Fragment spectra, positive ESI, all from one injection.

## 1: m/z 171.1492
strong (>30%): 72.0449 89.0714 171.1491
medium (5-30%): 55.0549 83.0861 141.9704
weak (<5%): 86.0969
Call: Likely formula C9H18N2O ([M+H]+, ion C9H19N2O+). RT 3.1 min.
Assigned peaks: m/z 171.1491 C9H19N2O+ precursor; m/z 89.0714 C3H9N2O+ loss of C6H10; m/z 86.0969 C5H12N+ loss of C4H7NO; m/z 83.0861 C6H11+ loss of C3H8N2O; m/z 72.0449 C3H6NO+ loss of C6H13N; m/z 55.0549 C4H7+
Structure candidates for C9H18N2O [M+H]+, most likely first: 3-Cyclohexyl-1,1-dimethylurea, CN(C)C(=O)NC1CCCCC1 0.38; something else 0.62

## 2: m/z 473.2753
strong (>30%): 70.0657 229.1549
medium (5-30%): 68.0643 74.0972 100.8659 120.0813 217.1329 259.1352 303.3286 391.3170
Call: Likely formula C25H36N4O5 ([M+H]+, ion C25H37N4O5+). RT 3.1 min.
Assigned peaks: m/z 229.1549 C11H21N2O3+; m/z 217.1329 C13H17N2O+; m/z 120.0813 C8H10N+; m/z 74.0972 C4H12N+; m/z 70.0657 C4H8N+
Structure candidates for C25H36N4O5 [M+H]+, most likely first: CCC(C)C(NC(=O)C1CCCN1C(=O)C(Cc1ccccc1)NC(=O)C1CCCN1)C(=O)O (in silico) 0.16; CC(C)CC(NC(=O)C1CCCN1C(=O)C(Cc1ccccc1)NC(=O)C1CCCN1)C(=O)O (in silico) 0.05; something else 0.79

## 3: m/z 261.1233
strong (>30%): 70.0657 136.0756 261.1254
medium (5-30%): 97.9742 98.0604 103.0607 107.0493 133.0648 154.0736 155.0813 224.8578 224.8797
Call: cyclo(tyrosyl-prolyl), C14H16N2O3, [M+H]+, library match (level 2). SMILES O=C1C(Cc2ccc(O)cc2)N=C(O)C2CCCN12 Regioisomers cannot be ruled out by MS2. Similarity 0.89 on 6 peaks. RT 3.2 min.
Assigned peaks: m/z 261.1254 C14H17N2O3+ precursor; m/z 155.0813 C7H11N2O2+ (*C1N=C(O)C2CCCN2C1=O); m/z 154.0736 C7H10N2O2+•; m/z 136.0756 C8H10NO+ tyrosine immonium; m/z 107.0493 C7H7O+ hydroxybenzyl; m/z 98.0604 C5H8NO+; m/z 70.0657 C4H8N+ pyrrolinium (proline/pyrrolidine immonium)

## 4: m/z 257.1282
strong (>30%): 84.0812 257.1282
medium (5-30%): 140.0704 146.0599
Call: The ion is C15H17N2O2+. RT 3.2 min.
Assigned peaks: m/z 257.1282 C15H17N2O2+ precursor; m/z 146.0599 C9H8NO+; m/z 140.0704 C7H10NO2+; m/z 84.0812 C5H10N+

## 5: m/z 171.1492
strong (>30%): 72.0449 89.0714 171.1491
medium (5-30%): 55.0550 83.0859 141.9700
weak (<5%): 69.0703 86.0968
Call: Likely formula C9H18N2O ([M+H]+, ion C9H19N2O+). RT 3.2 min.
Assigned peaks: m/z 171.1491 C9H19N2O+ precursor; m/z 89.0714 C3H9N2O+ loss of C6H10; m/z 86.0968 C5H12N+ loss of C4H7NO; m/z 83.0859 C6H11+ loss of C3H8N2O; m/z 72.0449 C3H6NO+ loss of C6H13N; m/z 69.0703 C5H9+; m/z 55.0550 C4H7+
Structure candidates for C9H18N2O [M+H]+, most likely first: 3-Cyclohexyl-1,1-dimethylurea, CN(C)C(=O)NC1CCCCC1 0.38; something else 0.62

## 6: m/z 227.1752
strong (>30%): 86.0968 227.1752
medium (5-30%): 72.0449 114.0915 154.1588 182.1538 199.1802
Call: The ion is C12H23N2O2+. Likely class: Carboxylic acids and derivatives. RT 3.2 min.
Assigned peaks: m/z 227.1752 C12H23N2O2+ precursor; m/z 199.1802 C11H23N2O+ loss of CO; m/z 182.1538 C11H20NO+ loss of CH3NO; m/z 154.1588 C10H20N+ loss of C2H3NO2; m/z 114.0915 C6H12NO+; m/z 86.0968 C5H12N+; m/z 72.0449 C3H6NO+

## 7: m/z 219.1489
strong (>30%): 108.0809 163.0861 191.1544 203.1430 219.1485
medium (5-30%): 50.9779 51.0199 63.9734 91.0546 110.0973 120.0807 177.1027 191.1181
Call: The ion is C13H19N2O+. RT 3.2 min.
Assigned peaks: m/z 219.1485 C13H19N2O+ precursor; m/z 191.1544 C12H19N2+ loss of CO; m/z 191.1181 C11H15N2O+ loss of C2H4; m/z 177.1027 C10H13N2O+ loss of C3H6; m/z 163.0861 C9H11N2O+ loss of C4H8; m/z 120.0807 C8H10N+ loss of C5H9NO; m/z 110.0973 C7H12N+; m/z 108.0809 C7H10N+; m/z 91.0546 C7H7+

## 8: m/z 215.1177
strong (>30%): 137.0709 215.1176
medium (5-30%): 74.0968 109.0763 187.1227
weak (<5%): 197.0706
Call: Likely formula C13H14N2O ([M+H]+, ion C13H15N2O+). RT 3.3 min.
Assigned peaks: m/z 215.1176 C13H15N2O+ precursor; m/z 187.1227 C12H15N2+ loss of CO; m/z 137.0709 C7H9N2O+ loss of C6H6; m/z 109.0763 C6H9N2+
Structure candidates for C13H14N2O [M+H]+, most likely first: Butrepyrazinone, Cc1nc(Cc2ccccc2)c(=O)[nH]c1C 0.13; something else 0.87

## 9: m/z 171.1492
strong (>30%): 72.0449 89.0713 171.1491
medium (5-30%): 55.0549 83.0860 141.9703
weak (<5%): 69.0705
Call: Likely formula C9H18N2O ([M+H]+, ion C9H19N2O+). RT 3.3 min.
Assigned peaks: m/z 171.1491 C9H19N2O+ precursor; m/z 89.0713 C3H9N2O+ loss of C6H10; m/z 83.0860 C6H11+ loss of C3H8N2O; m/z 72.0449 C3H6NO+ loss of C6H13N; m/z 69.0705 C5H9+; m/z 55.0549 C4H7+
Structure candidates for C9H18N2O [M+H]+, most likely first: 3-Cyclohexyl-1,1-dimethylurea, CN(C)C(=O)NC1CCCCC1 0.38; something else 0.62

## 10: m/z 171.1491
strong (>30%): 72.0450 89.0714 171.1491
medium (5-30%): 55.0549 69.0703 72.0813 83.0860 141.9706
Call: Likely formula C9H18N2O ([M+H]+, ion C9H19N2O+). RT 3.4 min.
Assigned peaks: m/z 171.1491 C9H19N2O+ precursor; m/z 89.0714 C3H9N2O+ loss of C6H10; m/z 83.0860 C6H11+ loss of C3H8N2O; m/z 72.0813 C4H10N+ loss of C5H9NO; m/z 72.0450 C3H6NO+ loss of C6H13N; m/z 69.0703 C5H9+; m/z 55.0549 C4H7+
Structure candidates for C9H18N2O [M+H]+, most likely first: 3-Cyclohexyl-1,1-dimethylurea, CN(C)C(=O)NC1CCCCC1 0.17; something else 0.83

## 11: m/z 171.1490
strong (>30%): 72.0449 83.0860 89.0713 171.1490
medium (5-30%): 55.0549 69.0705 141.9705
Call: Likely formula C9H18N2O ([M+H]+, ion C9H19N2O+). RT 3.5 min.
Assigned peaks: m/z 171.1490 C9H19N2O+ precursor; m/z 89.0713 C3H9N2O+ loss of C6H10; m/z 83.0860 C6H11+ loss of C3H8N2O; m/z 72.0449 C3H6NO+ loss of C6H13N; m/z 69.0705 C5H9+; m/z 55.0549 C4H7+
Structure candidates for C9H18N2O [M+H]+, most likely first: 3-Cyclohexyl-1,1-dimethylurea, CN(C)C(=O)NC1CCCCC1 0.38; something else 0.62

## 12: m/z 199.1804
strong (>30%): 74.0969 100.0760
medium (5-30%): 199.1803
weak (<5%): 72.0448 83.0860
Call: Likely formula C11H22N2O ([M+H]+, ion C11H23N2O+). Likely class: Organic carbonic acids and derivatives. RT 3.6 min.
Assigned peaks: m/z 199.1803 C11H23N2O+ precursor; m/z 100.0760 C5H10NO+ loss of C6H13N; m/z 83.0860 C6H11+; m/z 74.0969 C4H12N+; m/z 72.0448 C3H6NO+
Structure candidates for C11H22N2O [M+H]+, most likely first: 3-cyclohexyl-1,1-diethylurea, CCN(CC)C(=O)NC1CCCCC1 0.20; something else 0.80

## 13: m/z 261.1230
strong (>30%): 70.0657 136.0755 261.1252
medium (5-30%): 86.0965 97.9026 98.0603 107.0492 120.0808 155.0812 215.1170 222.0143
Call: C14H16N2O3, seen as [M+H]+. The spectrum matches cyclo(tyrosyl-prolyl), O=C1C(Cc2ccc(O)cc2)N=C(O)C2CCCN12 (MSI level 2). No standard was run, so an isomer is possible. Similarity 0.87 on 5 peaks. RT 3.9 min.
Assigned peaks: m/z 261.1252 C14H17N2O3+ precursor; m/z 155.0812 C7H11N2O2+ (*C1N=C(O)C2CCCN2C1=O); m/z 136.0755 C8H10NO+ tyrosine immonium; m/z 107.0492 C7H7O+ hydroxybenzyl; m/z 98.0603 C5H8NO+; m/z 70.0657 C4H8N+ pyrrolinium (proline/pyrrolidine immonium)

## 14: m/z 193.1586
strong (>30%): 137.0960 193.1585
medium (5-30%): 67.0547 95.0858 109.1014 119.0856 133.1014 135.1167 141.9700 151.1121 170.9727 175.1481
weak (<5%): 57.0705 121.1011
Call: Likely formula C13H20O ([M+H]+, ion C13H21O+). RT 4.0 min.
Assigned peaks: m/z 193.1585 C13H21O+ precursor; m/z 175.1481 C13H19+ loss of H2O; m/z 151.1121 C10H15O+ loss of C3H6; m/z 137.0960 C9H13O+ loss of C4H8; m/z 135.1167 C10H15+ loss of C3H6O; m/z 133.1014 C10H13+ loss of C3H8O; m/z 121.1011 C9H13+ loss of C4H8O; m/z 119.0856 C9H11+ loss of C4H10O; m/z 109.1014 C8H13+ loss of C5H8O; m/z 95.0858 C7H11+ loss of C6H10O; m/z 67.0547 C5H7+; m/z 57.0705 C4H9+
Structure candidates for C13H20O [M+H]+, most likely first: Ionone, CC(=O)C=CC1C(C)=CCCC1(C)C 0.42; 3,5,5-trimethyl-6-(2-methylprop-1-enyl)cyclohex-3-en-1-one, CC(C)=CC1C(=O)CC(C)=CC1(C)C 0.04; something else 0.54

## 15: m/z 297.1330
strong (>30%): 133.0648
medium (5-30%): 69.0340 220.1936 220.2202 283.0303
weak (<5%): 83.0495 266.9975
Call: Likely formula C15H20O6 ([M+H]+, ion C15H21O6+). RT 4.0 min.
Assigned peaks: m/z 133.0648 C9H9O+; m/z 83.0495 C5H7O+; m/z 69.0340 C4H5O+

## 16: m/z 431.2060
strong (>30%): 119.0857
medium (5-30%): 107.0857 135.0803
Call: The ion is C24H31O7+. RT 4.1 min.
Assigned peaks: m/z 135.0803 C9H11O+; m/z 119.0857 C9H11+; m/z 107.0857 C8H11+

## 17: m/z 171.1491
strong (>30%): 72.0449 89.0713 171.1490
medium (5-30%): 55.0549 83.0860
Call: Likely formula C9H18N2O ([M+H]+, ion C9H19N2O+). RT 4.1 min.
Assigned peaks: m/z 171.1490 C9H19N2O+ precursor; m/z 89.0713 C3H9N2O+ loss of C6H10; m/z 83.0860 C6H11+ loss of C3H8N2O; m/z 72.0449 C3H6NO+ loss of C6H13N; m/z 55.0549 C4H7+
Structure candidates for C9H18N2O [M+H]+, most likely first: 3-Cyclohexyl-1,1-dimethylurea, CN(C)C(=O)NC1CCCCC1 0.28; something else 0.72

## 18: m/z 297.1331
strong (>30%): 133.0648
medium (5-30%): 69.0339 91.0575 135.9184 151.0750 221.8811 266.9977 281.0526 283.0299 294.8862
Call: Likely formula C15H20O6 ([M+H]+, ion C15H21O6+). Likely class: Benzene and substituted derivatives. RT 4.2 min.
Assigned peaks: m/z 151.0750 C9H11O2+; m/z 133.0648 C9H9O+; m/z 69.0339 C4H5O+

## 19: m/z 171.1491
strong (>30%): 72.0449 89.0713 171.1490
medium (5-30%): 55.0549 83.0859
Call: Likely formula C9H18N2O ([M+H]+, ion C9H19N2O+). RT 4.2 min.
Assigned peaks: m/z 171.1490 C9H19N2O+ precursor; m/z 89.0713 C3H9N2O+ loss of C6H10; m/z 83.0859 C6H11+ loss of C3H8N2O; m/z 72.0449 C3H6NO+ loss of C6H13N; m/z 55.0549 C4H7+
Structure candidates for C9H18N2O [M+H]+, most likely first: 3-Cyclohexyl-1,1-dimethylurea, CN(C)C(=O)NC1CCCCC1 0.28; something else 0.72

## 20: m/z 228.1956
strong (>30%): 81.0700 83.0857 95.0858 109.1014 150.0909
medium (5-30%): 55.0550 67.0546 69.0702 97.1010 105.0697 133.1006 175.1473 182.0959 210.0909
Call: The ion is C13H26NO2+. RT 4.4 min.
Assigned peaks: m/z 175.1473 C13H19+ loss of 2 H2O + NH3; m/z 133.1006 C10H13+ loss of C3H13NO2; m/z 109.1014 C8H13+; m/z 105.0697 C8H9+; m/z 97.1010 C7H13+; m/z 95.0858 C7H11+; m/z 83.0857 C6H11+; m/z 81.0700 C6H9+; m/z 69.0702 C5H9+; m/z 67.0546 C5H7+; m/z 55.0550 C4H7+

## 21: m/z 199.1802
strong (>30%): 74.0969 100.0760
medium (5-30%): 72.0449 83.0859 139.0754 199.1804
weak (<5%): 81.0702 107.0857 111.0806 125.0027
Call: Likely formula C11H22N2O ([M+H]+, ion C11H23N2O+). Likely class: Organic carbonic acids and derivatives. RT 4.5 min.
Assigned peaks: m/z 199.1804 C11H23N2O+ precursor; m/z 111.0806 C7H11O+ loss of C4H12N2; m/z 107.0857 C8H11+ loss of C3H12N2O; m/z 100.0760 C5H10NO+ loss of C6H13N; m/z 83.0859 C6H11+; m/z 81.0702 C6H9+; m/z 74.0969 C4H12N+; m/z 72.0449 C3H6NO+
Structure candidates for C11H22N2O [M+H]+, most likely first: 3-cyclohexyl-1,1-diethylurea, CCN(CC)C(=O)NC1CCCCC1 0.20; something else 0.80

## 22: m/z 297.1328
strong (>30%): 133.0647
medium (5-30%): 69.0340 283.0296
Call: Likely formula C15H20O6 ([M+H]+, ion C15H21O6+). RT 4.6 min.
Assigned peaks: m/z 133.0647 C9H9O+; m/z 69.0340 C4H5O+

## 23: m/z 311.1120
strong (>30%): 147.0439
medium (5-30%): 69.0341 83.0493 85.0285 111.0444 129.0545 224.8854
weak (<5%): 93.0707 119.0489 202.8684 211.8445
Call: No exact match. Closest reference: Glucopyranose, 1-O-[(2E)-3-(2-hydroxyphenyl)-1-oxo-2-propen-1-yl]-, O=C(C=Cc1ccccc1O)OC1OC(CO)C(O)C(O)C1O ([M+H-H2O]+ 309.0969), shifted by +2.0157 (+H2). Ion formula C15H19O7+. The formula is firmer than the structure. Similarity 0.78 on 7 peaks. RT 4.7 min.
Assigned peaks: m/z 147.0439 C9H7O2+; m/z 119.0489 C8H7O+; m/z 111.0444 C6H7O2+; m/z 93.0707 C7H9+; m/z 85.0285 C4H5O2+; m/z 83.0493 C5H7O+; m/z 69.0341 C4H5O+

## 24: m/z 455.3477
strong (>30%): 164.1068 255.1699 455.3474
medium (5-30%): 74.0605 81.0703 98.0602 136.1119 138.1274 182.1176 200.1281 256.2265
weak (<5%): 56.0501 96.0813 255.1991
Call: The ion is C25H47N2O5+. RT 4.7 min.
Assigned peaks: m/z 455.3474 C25H47N2O5+ precursor; m/z 256.2265 C15H30NO2+; m/z 255.1699 C13H23N2O3+; m/z 200.1281 C10H18NO3+; m/z 182.1176 C10H16NO2+; m/z 164.1068 C10H14NO+; m/z 138.1274 C9H16N+; m/z 136.1119 C9H14N+; m/z 98.0602 C5H8NO+; m/z 96.0813 C6H10N+; m/z 81.0703 C6H9+; m/z 74.0605 C3H8NO+; m/z 56.0501 C3H6N+

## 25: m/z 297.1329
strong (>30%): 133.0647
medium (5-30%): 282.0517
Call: Likely formula C15H20O6 ([M+H]+, ion C15H21O6+). RT 4.7 min.
Assigned peaks: m/z 133.0647 C9H9O+

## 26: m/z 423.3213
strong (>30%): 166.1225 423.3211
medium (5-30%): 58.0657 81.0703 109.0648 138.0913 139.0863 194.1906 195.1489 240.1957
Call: The ion is C24H43N2O4+. RT 4.9 min.
Assigned peaks: m/z 423.3211 C24H43N2O4+ precursor; m/z 240.1957 C14H26NO2+; m/z 195.1489 C11H19N2O+; m/z 194.1906 C13H24N+; m/z 166.1225 C10H16NO+; m/z 139.0863 C7H11N2O+; m/z 138.0913 C8H12NO+; m/z 109.0648 C7H9O+; m/z 81.0703 C6H9+; m/z 58.0657 C3H8N+

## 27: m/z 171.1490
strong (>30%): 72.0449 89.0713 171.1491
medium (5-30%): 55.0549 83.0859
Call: Likely formula C9H18N2O ([M+H]+, ion C9H19N2O+). RT 4.9 min.
Assigned peaks: m/z 171.1491 C9H19N2O+ precursor; m/z 89.0713 C3H9N2O+ loss of C6H10; m/z 83.0859 C6H11+ loss of C3H8N2O; m/z 72.0449 C3H6NO+ loss of C6H13N; m/z 55.0549 C4H7+
Structure candidates for C9H18N2O [M+H]+, most likely first: 3-Cyclohexyl-1,1-dimethylurea, CN(C)C(=O)NC1CCCCC1 0.28; something else 0.72

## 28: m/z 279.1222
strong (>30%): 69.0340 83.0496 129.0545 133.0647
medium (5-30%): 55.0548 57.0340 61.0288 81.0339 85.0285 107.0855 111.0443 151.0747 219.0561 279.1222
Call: The ion is C15H19O5+. RT 4.9 min.
Assigned peaks: m/z 279.1222 C15H19O5+ precursor; m/z 151.0747 C9H11O2+; m/z 133.0647 C9H9O+; m/z 129.0545 C6H9O3+; m/z 111.0443 C6H7O2+; m/z 107.0855 C8H11+; m/z 85.0285 C4H5O2+; m/z 83.0496 C5H7O+; m/z 81.0339 C5H5O+; m/z 69.0340 C4H5O+; m/z 61.0288 C2H5O2+; m/z 57.0340 C3H5O+; m/z 55.0548 C4H7+

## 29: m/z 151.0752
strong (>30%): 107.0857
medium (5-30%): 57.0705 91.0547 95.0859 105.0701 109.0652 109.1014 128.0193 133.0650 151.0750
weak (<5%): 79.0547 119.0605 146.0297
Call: Likely formula C9H10O2 ([M+H]+, ion C9H11O2+). Likely class: Benzene and substituted derivatives. RT 5.0 min.
Assigned peaks: m/z 151.0750 C9H11O2+ precursor; m/z 133.0650 C9H9O+ loss of H2O; m/z 109.0652 C7H9O+ loss of C2H2O; m/z 107.0857 C8H11+ loss of CO2; m/z 105.0701 C8H9+ loss of CH2O2; m/z 95.0859 C7H11+ loss of C2O2; m/z 91.0547 C7H7+ loss of C2H4O2; m/z 79.0547 C6H7+ loss of C3H4O2
Structure candidates for C9H10O2 [M+H]+, most likely first: 3,4-Dimethylbenzoic acid, Cc1ccc(C(=O)O)cc1C 0.13; Hydrocinnamic acid, O=C(O)CCc1ccccc1 0.09; 3,5-dimethylbenzoic acid, Cc1cc(C)cc(C(=O)O)c1 0.08; 2,3-dimethylbenzoic acid, Cc1cccc(C(=O)O)c1C 0.07; 2,4-dimethylbenzoic acid, Cc1ccc(C(=O)O)c(C)c1 0.05; something else 0.58

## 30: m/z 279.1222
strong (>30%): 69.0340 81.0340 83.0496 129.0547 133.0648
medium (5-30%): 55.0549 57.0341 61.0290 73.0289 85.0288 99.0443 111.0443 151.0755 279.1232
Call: The ion is C15H19O5+. RT 5.0 min.
Assigned peaks: m/z 279.1232 C15H19O5+ precursor; m/z 151.0755 C9H11O2+; m/z 133.0648 C9H9O+; m/z 129.0547 C6H9O3+; m/z 111.0443 C6H7O2+; m/z 99.0443 C5H7O2+; m/z 85.0288 C4H5O2+; m/z 83.0496 C5H7O+; m/z 81.0340 C5H5O+; m/z 73.0289 C3H5O2+; m/z 69.0340 C4H5O+; m/z 61.0290 C2H5O2+; m/z 57.0341 C3H5O+; m/z 55.0549 C4H7+

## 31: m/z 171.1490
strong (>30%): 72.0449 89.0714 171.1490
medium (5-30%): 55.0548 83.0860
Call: Likely formula C9H18N2O ([M+H]+, ion C9H19N2O+). RT 5.0 min.
Assigned peaks: m/z 171.1490 C9H19N2O+ precursor; m/z 89.0714 C3H9N2O+ loss of C6H10; m/z 83.0860 C6H11+ loss of C3H8N2O; m/z 72.0449 C3H6NO+ loss of C6H13N; m/z 55.0548 C4H7+
Structure candidates for C9H18N2O [M+H]+, most likely first: 3-Cyclohexyl-1,1-dimethylurea, CN(C)C(=O)NC1CCCCC1 0.28; something else 0.72

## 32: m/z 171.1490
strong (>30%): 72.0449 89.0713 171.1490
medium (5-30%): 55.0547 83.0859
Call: Likely formula C9H18N2O ([M+H]+, ion C9H19N2O+). RT 5.1 min.
Assigned peaks: m/z 171.1490 C9H19N2O+ precursor; m/z 89.0713 C3H9N2O+ loss of C6H10; m/z 83.0859 C6H11+ loss of C3H8N2O; m/z 72.0449 C3H6NO+ loss of C6H13N; m/z 55.0547 C4H7+
Structure candidates for C9H18N2O [M+H]+, most likely first: 3-Cyclohexyl-1,1-dimethylurea, CN(C)C(=O)NC1CCCCC1 0.28; something else 0.72

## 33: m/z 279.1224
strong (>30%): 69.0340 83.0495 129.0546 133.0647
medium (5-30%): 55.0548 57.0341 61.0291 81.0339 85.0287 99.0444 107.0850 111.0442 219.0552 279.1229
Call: The ion is C15H19O5+. RT 5.1 min.
Assigned peaks: m/z 279.1229 C15H19O5+ precursor; m/z 133.0647 C9H9O+; m/z 129.0546 C6H9O3+; m/z 111.0442 C6H7O2+; m/z 107.0850 C8H11+; m/z 99.0444 C5H7O2+; m/z 85.0287 C4H5O2+; m/z 83.0495 C5H7O+; m/z 81.0339 C5H5O+; m/z 69.0340 C4H5O+; m/z 61.0291 C2H5O2+; m/z 57.0341 C3H5O+; m/z 55.0548 C4H7+

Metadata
Sample origin: Bacillus subtilis
MS platform: Q Exactive HF
Preparation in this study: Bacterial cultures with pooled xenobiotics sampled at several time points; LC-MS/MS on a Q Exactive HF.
Sample metadata: time: time point 0; method: Q Exactive HF
Title: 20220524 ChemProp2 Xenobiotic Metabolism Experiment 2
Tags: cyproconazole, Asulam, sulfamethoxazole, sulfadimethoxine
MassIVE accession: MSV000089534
